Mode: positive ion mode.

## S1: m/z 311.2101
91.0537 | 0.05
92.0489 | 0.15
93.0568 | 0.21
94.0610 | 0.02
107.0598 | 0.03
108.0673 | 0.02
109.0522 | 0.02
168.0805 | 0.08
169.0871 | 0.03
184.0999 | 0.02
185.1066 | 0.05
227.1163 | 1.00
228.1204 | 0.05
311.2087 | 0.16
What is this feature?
Ion formula C20H27N2O+; adduct and structure open. Likely class: Organonitrogen compounds. Confidence 1.00. Eluted at 571 s.
Peak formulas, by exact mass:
311.2087 C20H27N2O+ precursor
227.1163 C14H15N2O+ (loss of C6H12)
185.1066 C12H13N2+ (loss of C8H14O)
168.0805 C12H10N+ (loss of C8H17NO)
93.0568 C6H7N+•
92.0489 C6H6N+
91.0537 C7H7+

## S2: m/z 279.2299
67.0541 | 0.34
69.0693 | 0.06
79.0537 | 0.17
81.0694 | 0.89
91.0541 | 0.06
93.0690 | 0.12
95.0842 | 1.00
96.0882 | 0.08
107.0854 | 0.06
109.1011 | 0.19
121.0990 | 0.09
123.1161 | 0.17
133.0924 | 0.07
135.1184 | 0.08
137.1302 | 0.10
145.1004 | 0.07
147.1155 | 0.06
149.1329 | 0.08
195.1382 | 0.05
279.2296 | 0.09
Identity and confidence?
Ion formula C18H31O2+; adduct and structure open. Likely class: Fatty Acyls. Confidence 1.00. Eluted at 572 s.
Peak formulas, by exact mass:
279.2296 C18H31O2+ precursor
195.1382 C12H19O2+ (loss of C6H12)
147.1155 C11H15+ (loss of C7H16O2)
145.1004 C11H13+ (loss of C7H18O2)
123.1161 C9H15+ (loss of C9H16O2)
109.1011 C8H13+ (loss of C10H18O2)
107.0854 C8H11+ (loss of C10H20O2)
95.0842 C7H11+ (loss of C11H20O2)
93.0690 C7H9+ (loss of C11H22O2)
91.0541 C7H7+ (loss of C11H24O2)
81.0694 C6H9+ (loss of C12H22O2)
79.0537 C6H7+
69.0693 C5H9+
67.0541 C5H7+

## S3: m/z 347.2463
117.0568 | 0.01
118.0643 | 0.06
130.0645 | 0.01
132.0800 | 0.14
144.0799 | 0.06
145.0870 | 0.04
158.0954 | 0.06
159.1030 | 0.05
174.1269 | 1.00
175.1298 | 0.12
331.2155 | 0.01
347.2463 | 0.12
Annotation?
C24H31N2+: either [2M+H]+ of C12H15N, whose ion is the main fragment, or one molecule of that size. Eluted at 581 s.
Peak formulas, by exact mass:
347.2463 C24H31N2+ precursor
174.1269 C12H16N+ (loss of C12H15N)
158.0954 C11H12N+ (loss of C13H19N)
144.0799 C10H10N+
132.0800 C9H10N+
118.0643 C8H8N+

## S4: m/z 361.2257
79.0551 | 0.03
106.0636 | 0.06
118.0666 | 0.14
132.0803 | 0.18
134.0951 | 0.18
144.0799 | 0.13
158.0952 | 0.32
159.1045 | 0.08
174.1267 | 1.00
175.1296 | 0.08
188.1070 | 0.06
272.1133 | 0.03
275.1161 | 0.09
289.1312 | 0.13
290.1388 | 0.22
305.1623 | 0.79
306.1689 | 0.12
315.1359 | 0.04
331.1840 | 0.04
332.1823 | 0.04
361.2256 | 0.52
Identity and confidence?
Ion formula C24H29N2O+; adduct and structure open. Confidence 0.97. Eluted at 581 s.
Peak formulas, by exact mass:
361.2256 C24H29N2O+ precursor
305.1623 C20H21N2O+ (loss of C4H8)
290.1388 C19H18N2O+•
289.1312 C19H17N2O+ (loss of C5H12)
275.1161 C18H15N2O+ (loss of C6H14)
188.1070 C12H14NO+ (loss of C12H15N)
174.1267 C12H16N+ (loss of C12H13NO)
158.0952 C11H12N+
144.0799 C10H10N+
134.0951 C9H12N+
132.0803 C9H10N+
106.0636 C7H8N+

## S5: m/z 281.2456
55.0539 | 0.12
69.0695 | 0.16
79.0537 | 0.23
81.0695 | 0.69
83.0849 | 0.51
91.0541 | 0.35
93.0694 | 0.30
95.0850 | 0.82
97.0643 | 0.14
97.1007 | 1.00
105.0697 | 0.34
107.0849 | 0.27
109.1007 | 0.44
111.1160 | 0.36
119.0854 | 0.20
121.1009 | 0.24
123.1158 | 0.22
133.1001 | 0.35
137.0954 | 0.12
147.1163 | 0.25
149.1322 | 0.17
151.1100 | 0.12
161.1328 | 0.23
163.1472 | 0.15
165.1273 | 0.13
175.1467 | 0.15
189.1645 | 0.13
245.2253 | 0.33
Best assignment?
Ion formula C18H33O2+; adduct and structure open. Likely class: Fatty Acyls. Confidence 1.00. Eluted at 583 s.
Peak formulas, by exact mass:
245.2253 C18H29+ (loss of 2 H2O)
165.1273 C11H17O+ (loss of C7H16O)
163.1472 C12H19+ (loss of C6H14O2)
149.1322 C11H17+ (loss of C7H16O2)
147.1163 C11H15+ (loss of C7H18O2)
137.0954 C9H13O+ (loss of C9H20O)
133.1001 C10H13+ (loss of C8H20O2)
123.1158 C9H15+ (loss of C9H18O2)
121.1009 C9H13+ (loss of C9H20O2)
119.0854 C9H11+ (loss of C9H22O2)
111.1160 C8H15+ (loss of C10H18O2)
109.1007 C8H13+ (loss of C10H20O2)
107.0849 C8H11+ (loss of C10H22O2)
105.0697 C8H9+ (loss of C10H24O2)
97.1007 C7H13+ (loss of C11H20O2)
97.0643 C6H9O+ (loss of C12H24O)
95.0850 C7H11+ (loss of C11H22O2)
93.0694 C7H9+ (loss of C11H24O2)
91.0541 C7H7+ (loss of C11H26O2)
83.0849 C6H11+ (loss of C12H22O2)
81.0695 C6H9+
79.0537 C6H7+
69.0695 C5H9+
55.0539 C4H7+

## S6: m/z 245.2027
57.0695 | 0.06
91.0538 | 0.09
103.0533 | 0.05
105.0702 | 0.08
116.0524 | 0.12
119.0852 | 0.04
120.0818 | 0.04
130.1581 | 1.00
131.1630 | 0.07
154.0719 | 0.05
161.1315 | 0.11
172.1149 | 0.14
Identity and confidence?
Likely formula C13H28N2S ([M+H]+, ion C13H29N2S+). Likely class: Thioureas. Confidence 0.94. Eluted at 584 s.
Peak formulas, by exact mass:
172.1149 C9H18NS+ (loss of C4H11N)
130.1581 C8H20N+ (loss of C5H9NS)
119.0852 C9H11+ (loss of C4H18N2S)
116.0524 C5H10NS+ (loss of C8H19N)
105.0702 C8H9+ (loss of C5H20N2S)
91.0538 C7H7+ (loss of C6H22N2S)
57.0695 C4H9+ (loss of C9H20N2S)
Chance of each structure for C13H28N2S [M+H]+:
1,1,3-tributylthiourea, CCCCNC(=S)N(CCCC)CCCC 0.40
1,1-dibutyl-3-(2-methylpropyl)thiourea, CCCCN(CCCC)C(=S)NCC(C)C 0.06
3-butyl-1,1-bis(2-methylpropyl)thiourea, CCCCNC(=S)N(CC(C)C)CC(C)C 0.03
none of these 0.51

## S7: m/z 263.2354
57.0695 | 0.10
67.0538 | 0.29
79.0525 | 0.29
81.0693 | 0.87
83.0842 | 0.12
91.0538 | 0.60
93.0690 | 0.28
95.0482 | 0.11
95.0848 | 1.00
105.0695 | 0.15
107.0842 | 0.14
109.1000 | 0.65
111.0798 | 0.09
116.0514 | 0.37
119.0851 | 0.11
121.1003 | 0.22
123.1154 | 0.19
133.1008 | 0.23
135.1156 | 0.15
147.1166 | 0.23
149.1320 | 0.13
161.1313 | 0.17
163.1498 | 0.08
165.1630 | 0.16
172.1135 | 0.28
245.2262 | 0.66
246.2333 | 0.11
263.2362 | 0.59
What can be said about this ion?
Ion formula C18H31O+; adduct and structure open. Likely class: Fatty Acyls. Confidence 1.00. Eluted at 584 s.
Peak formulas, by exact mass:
263.2362 C18H31O+ precursor
246.2333 C18H30+•
245.2262 C18H29+ (loss of H2O)
165.1630 C12H21+ (loss of C6H10O)
161.1313 C12H17+ (loss of C6H14O)
149.1320 C11H17+ (loss of C7H14O)
147.1166 C11H15+ (loss of C7H16O)
135.1156 C10H15+ (loss of C8H16O)
133.1008 C10H13+ (loss of C8H18O)
123.1154 C9H15+ (loss of C9H16O)
121.1003 C9H13+ (loss of C9H18O)
119.0851 C9H11+ (loss of C9H20O)
111.0798 C7H11O+ (loss of C11H20)
109.1000 C8H13+ (loss of C10H18O)
107.0842 C8H11+ (loss of C10H20O)
105.0695 C8H9+ (loss of C10H22O)
95.0848 C7H11+ (loss of C11H20O)
95.0482 C6H7O+ (loss of C12H24)
93.0690 C7H9+ (loss of C11H22O)
91.0538 C7H7+ (loss of C11H24O)
83.0842 C6H11+ (loss of C12H20O)
81.0693 C6H9+ (loss of C12H22O)
67.0538 C5H7+ (loss of C13H24O)
57.0695 C4H9+

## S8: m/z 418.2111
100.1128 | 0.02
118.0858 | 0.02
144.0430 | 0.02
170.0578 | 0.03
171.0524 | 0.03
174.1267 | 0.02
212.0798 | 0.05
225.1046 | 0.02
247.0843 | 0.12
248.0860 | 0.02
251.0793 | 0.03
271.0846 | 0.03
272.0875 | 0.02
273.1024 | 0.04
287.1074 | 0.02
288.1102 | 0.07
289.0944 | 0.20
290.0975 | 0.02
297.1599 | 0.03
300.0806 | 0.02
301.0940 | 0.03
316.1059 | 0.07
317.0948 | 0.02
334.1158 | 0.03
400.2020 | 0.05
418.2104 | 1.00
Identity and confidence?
Ion formula C25H28N3O3+; adduct and structure open. Confidence 0.96. Eluted at 585 s.
Peak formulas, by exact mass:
418.2104 C25H28N3O3+ precursor
400.2020 C25H26N3O2+ (loss of H2O)
334.1158 C19H16N3O3+ (loss of C6H12)
316.1059 C19H14N3O2+ (loss of C6H14O)
301.0940 C19H13N2O2+ (loss of C6H15NO)
297.1599 C18H21N2O2+ (loss of C7H7NO)
289.0944 C18H13N2O2+ (loss of C7H15NO)
288.1102 C18H14N3O+ (loss of C7H14O2)
273.1024 C18H13N2O+ (loss of C7H15NO2)
271.0846 C18H11N2O+ (loss of C7H17NO2)
251.0793 C15H11N2O2+ (loss of C10H17NO)
247.0843 C16H11N2O+ (loss of C9H17NO2)
212.0798 C12H10N3O+
174.1267 C12H16N+
144.0430 C9H6NO+
118.0858 C5H12NO2+

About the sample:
Species: Streptomyces sp. BRA-346
Acquired on: ESI-qQTOF Impact II
Treatment: no elicitor
Extract: ethyl acetate crude extract
Method: positive mode UPLC-MS/MS
Title: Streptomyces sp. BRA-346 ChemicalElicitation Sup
